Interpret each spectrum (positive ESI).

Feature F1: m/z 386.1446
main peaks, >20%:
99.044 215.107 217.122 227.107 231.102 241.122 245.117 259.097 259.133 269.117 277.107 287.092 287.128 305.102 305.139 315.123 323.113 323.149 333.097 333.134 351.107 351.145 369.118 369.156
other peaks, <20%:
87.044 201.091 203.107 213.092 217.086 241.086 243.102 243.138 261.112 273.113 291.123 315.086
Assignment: C17H24NO9+; most likely C17H20O9 as [M+NH4]+. No structure assigned. Observed at 3.7 min.
Peaks:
  87.044 C4H7O2+
  99.044 C5H7O2+
  201.091 C13H13O2+
  203.107 C13H15O2+
  213.092 C14H13O2+
  215.107 C14H15O2+
  217.086 C13H13O3+
  217.122 C14H17O2+
  227.107 C15H15O2+
  231.102 C14H15O3+
  241.086 C15H13O3+
  241.122 C16H17O2+
  243.102 C15H15O3+
  243.138 C16H19O2+
  245.117 C15H17O3+
  259.097 C15H15O4+
  259.133 C16H19O3+
  261.112 C15H17O4+
  273.113 C16H17O4+
  277.107 C15H17O5+
  287.092 C16H15O5+ (loss of CH9NO4)
  291.123 C16H19O5+ (loss of CH5NO4)
  305.102 C16H17O6+ (loss of CH7NO3)
  315.086 C17H15O6+ (loss of H9NO3)
  323.113 C16H19O7+ (loss of CH5NO2)
  333.097 C17H17O7+ (loss of 2 H2O + NH3)
  351.107 C17H19O8+ (loss of H2O + NH3)
  369.118 C17H21O9+ (loss of NH3)

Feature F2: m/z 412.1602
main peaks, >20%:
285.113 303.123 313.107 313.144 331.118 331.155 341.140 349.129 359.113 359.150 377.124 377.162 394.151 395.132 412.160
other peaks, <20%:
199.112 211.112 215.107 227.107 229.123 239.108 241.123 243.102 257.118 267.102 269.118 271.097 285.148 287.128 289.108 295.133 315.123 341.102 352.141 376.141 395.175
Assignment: C19H26NO9+; most likely C19H22O9 as [M+NH4]+. No structure assigned. Observed at 3.7 min.
Peaks:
  199.112 C14H15O+
  211.112 C15H15O+
  215.107 C14H15O2+
  227.107 C15H15O2+
  229.123 C15H17O2+
  239.108 C16H15O2+
  241.123 C16H17O2+
  243.102 C15H15O3+
  257.118 C16H17O3+
  267.102 C17H15O3+
  269.118 C17H17O3+
  271.097 C16H15O4+
  285.113 C17H17O4+
  285.148 C18H21O3+
  287.128 C17H19O4+
  289.108 C16H17O5+
  303.123 C17H19O5+
  313.107 C18H17O5+ (loss of CH9NO4)
  315.123 C18H19O5+ (loss of CH7NO4)
  331.118 C18H19O6+ (loss of CH7NO3)
  341.102 C19H17O6+ (loss of H9NO3)
  349.129 C18H21O7+ (loss of CH5NO2)
  359.113 C19H19O7+ (loss of 2 H2O + NH3)
  377.124 C19H21O8+ (loss of H2O + NH3)
  412.160 precursor

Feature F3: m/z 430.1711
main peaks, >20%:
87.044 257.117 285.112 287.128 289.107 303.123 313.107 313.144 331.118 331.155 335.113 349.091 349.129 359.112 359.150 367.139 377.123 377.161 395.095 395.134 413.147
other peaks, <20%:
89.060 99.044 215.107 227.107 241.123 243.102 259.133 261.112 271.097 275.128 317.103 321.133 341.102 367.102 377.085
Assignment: C19H28NO10+; most likely C19H24O10 as [M+NH4]+. No structure assigned. Observed at 3.7 min.
Peaks:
  87.044 C4H7O2+
  89.060 C4H9O2+
  99.044 C5H7O2+
  215.107 C14H15O2+
  227.107 C15H15O2+
  241.123 C16H17O2+
  257.117 C16H17O3+
  259.133 C16H19O3+
  261.112 C15H17O4+
  271.097 C16H15O4+
  275.128 C16H19O4+
  285.112 C17H17O4+
  287.128 C17H19O4+
  289.107 C16H17O5+
  303.123 C17H19O5+
  313.107 C18H17O5+
  317.103 C17H17O6+
  321.133 C17H21O6+
  331.118 C18H19O6+ (loss of CH9NO4)
  335.113 C17H19O7+ (loss of C2H9NO3)
  341.102 C19H17O6+ (loss of H11NO4)
  349.091 C17H17O8+ (loss of C2H11NO2)
  349.129 C18H21O7+ (loss of CH7NO3)
  359.112 C19H19O7+ (loss of H9NO3)
  367.102 C17H19O9+ (loss of C2H9NO)
  367.139 C18H23O8+ (loss of CH5NO2)
  377.123 C19H21O8+ (loss of 2 H2O + NH3)
  395.134 C19H23O9+ (loss of H2O + NH3)

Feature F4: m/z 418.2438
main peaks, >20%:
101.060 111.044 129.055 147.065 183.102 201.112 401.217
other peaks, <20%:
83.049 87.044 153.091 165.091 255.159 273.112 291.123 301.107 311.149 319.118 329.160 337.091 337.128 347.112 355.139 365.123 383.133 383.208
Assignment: The ion is C20H36NO8+. Observed at 3.7 min.
Peaks:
  83.049 C5H7O+
  101.060 C5H9O2+
  111.044 C6H7O2+
  147.065 C6H11O4+
  183.102 C10H15O3+
  201.112 C10H17O4+
  255.159 C14H23O4+
  329.160 C16H25O7+ (loss of C4H11NO)
  401.217 C20H33O8+ (loss of NH3)

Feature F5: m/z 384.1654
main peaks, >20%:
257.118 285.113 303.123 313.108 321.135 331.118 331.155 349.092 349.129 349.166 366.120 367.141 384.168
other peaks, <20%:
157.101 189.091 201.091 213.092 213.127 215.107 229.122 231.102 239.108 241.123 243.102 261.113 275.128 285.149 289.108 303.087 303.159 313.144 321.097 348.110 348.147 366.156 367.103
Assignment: C18H26NO8+; most likely C18H22O8 as [M+NH4]+. No structure assigned. Observed at 3.7 min.
Peaks:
  157.101 C12H13+
  189.091 C12H13O2+
  201.091 C13H13O2+
  213.127 C15H17O+
  215.107 C14H15O2+
  229.122 C15H17O2+
  231.102 C14H15O3+
  239.108 C16H15O2+
  241.123 C16H17O2+
  243.102 C15H15O3+
  257.118 C16H17O3+
  261.113 C15H17O4+
  275.128 C16H19O4+
  285.113 C17H17O4+ (loss of CH9NO4)
  289.108 C16H17O5+ (loss of C2H9NO3)
  303.087 C16H15O6+ (loss of C2H11NO2)
  303.123 C17H19O5+ (loss of CH7NO3)
  313.108 C18H17O5+ (loss of H9NO3)
  321.097 C16H17O7+ (loss of C2H9NO)
  331.118 C18H19O6+ (loss of 2 H2O + NH3)
  349.129 C18H21O7+ (loss of H2O + NH3)
  366.156 C18H24NO7+ (loss of H2O)
  384.168 precursor

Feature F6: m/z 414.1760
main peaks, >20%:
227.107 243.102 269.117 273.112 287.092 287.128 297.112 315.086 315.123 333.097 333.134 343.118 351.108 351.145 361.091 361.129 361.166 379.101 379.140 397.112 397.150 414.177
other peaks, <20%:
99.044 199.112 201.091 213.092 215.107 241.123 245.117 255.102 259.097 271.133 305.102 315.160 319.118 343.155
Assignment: C19H28NO9+; most likely C19H24O9 as [M+NH4]+. No structure assigned. Observed at 3.6 min.
Peaks:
  99.044 C5H7O2+
  199.112 C14H15O+
  201.091 C13H13O2+
  213.092 C14H13O2+
  215.107 C14H15O2+
  227.107 C15H15O2+
  241.123 C16H17O2+
  245.117 C15H17O3+
  255.102 C16H15O3+
  269.117 C17H17O3+
  271.133 C17H19O3+
  273.112 C16H17O4+
  287.092 C16H15O5+
  287.128 C17H19O4+
  297.112 C18H17O4+
  305.102 C16H17O6+
  315.086 C17H15O6+ (loss of C2H13NO3)
  315.123 C18H19O5+ (loss of CH9NO4)
  319.118 C17H19O6+ (loss of C2H9NO3)
  333.097 C17H17O7+ (loss of C2H11NO2)
  333.134 C18H21O6+ (loss of CH7NO3)
  343.118 C19H19O6+ (loss of H9NO3)
  351.108 C17H19O8+ (loss of C2H9NO)
  351.145 C18H23O7+ (loss of CH5NO2)
  361.129 C19H21O7+ (loss of 2 H2O + NH3)
  379.140 C19H23O8+ (loss of H2O + NH3)
  397.150 C19H25O9+ (loss of NH3)
  414.177 precursor

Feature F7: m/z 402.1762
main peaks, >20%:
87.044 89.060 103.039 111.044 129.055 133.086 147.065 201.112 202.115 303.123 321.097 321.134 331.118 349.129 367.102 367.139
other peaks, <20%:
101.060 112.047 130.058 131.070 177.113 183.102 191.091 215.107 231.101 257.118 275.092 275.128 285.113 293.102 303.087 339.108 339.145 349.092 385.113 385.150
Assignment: C18H28NO9+; most likely C18H24O9 as [M+NH4]+. No structure assigned. Observed at 3.6 min.
Peaks:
  87.044 C4H7O2+
  89.060 C4H9O2+
  101.060 C5H9O2+
  103.039 C4H7O3+
  111.044 C6H7O2+
  131.070 C6H11O3+
  133.086 C6H13O3+
  147.065 C6H11O4+
  177.113 C8H17O4+
  183.102 C10H15O3+
  191.091 C8H15O5+
  201.112 C10H17O4+
  215.107 C14H15O2+
  257.118 C16H17O3+
  275.092 C15H15O5+
  275.128 C16H19O4+
  285.113 C17H17O4+
  293.102 C15H17O6+
  303.087 C16H15O6+ (loss of C2H13NO3)
  303.123 C17H19O5+ (loss of CH9NO4)
  321.097 C16H17O7+ (loss of C2H11NO2)
  321.134 C17H21O6+ (loss of CH7NO3)
  331.118 C18H19O6+ (loss of H9NO3)
  339.108 C16H19O8+ (loss of C2H9NO)
  339.145 C17H23O7+ (loss of CH5NO2)
  349.129 C18H21O7+ (loss of 2 H2O + NH3)
  367.139 C18H23O8+ (loss of H2O + NH3)
  385.150 C18H25O9+ (loss of NH3)

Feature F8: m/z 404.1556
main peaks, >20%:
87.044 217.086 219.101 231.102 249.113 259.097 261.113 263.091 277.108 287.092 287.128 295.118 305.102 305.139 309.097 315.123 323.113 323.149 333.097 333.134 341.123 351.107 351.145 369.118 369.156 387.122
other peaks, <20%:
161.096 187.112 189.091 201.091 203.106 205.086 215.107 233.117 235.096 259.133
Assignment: C17H26NO10+; most likely C17H22O10 as [M+NH4]+. No structure assigned. Observed at 3.7 min.
Peaks:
  87.044 C4H7O2+
  161.096 C11H13O+
  187.112 C13H15O+
  189.091 C12H13O2+
  201.091 C13H13O2+
  203.106 C13H15O2+
  205.086 C12H13O3+
  215.107 C14H15O2+
  217.086 C13H13O3+
  219.101 C13H15O3+
  231.102 C14H15O3+
  233.117 C14H17O3+
  235.096 C13H15O4+
  249.113 C14H17O4+
  259.097 C15H15O4+
  259.133 C16H19O3+
  261.113 C15H17O4+
  263.091 C14H15O5+
  277.108 C15H17O5+
  287.092 C16H15O5+
  295.118 C15H19O6+
  305.102 C16H17O6+ (loss of CH9NO4)
  309.097 C15H17O7+ (loss of C2H9NO3)
  323.113 C16H19O7+ (loss of CH7NO3)
  333.097 C17H17O7+ (loss of H9NO3)
  341.123 C16H21O8+ (loss of CH5NO2)
  351.107 C17H19O8+ (loss of 2 H2O + NH3)
  369.118 C17H21O9+ (loss of H2O + NH3)

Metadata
Source given for the study: environmental samples
MS platform: Q Exactive
Study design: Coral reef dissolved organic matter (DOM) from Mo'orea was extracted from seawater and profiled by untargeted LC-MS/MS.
Method: Q Exactive LC-MS/MS, PPL extract
Setting: coral reef, Mo'orea
Material: seawater DOM (PPL extract)
Study: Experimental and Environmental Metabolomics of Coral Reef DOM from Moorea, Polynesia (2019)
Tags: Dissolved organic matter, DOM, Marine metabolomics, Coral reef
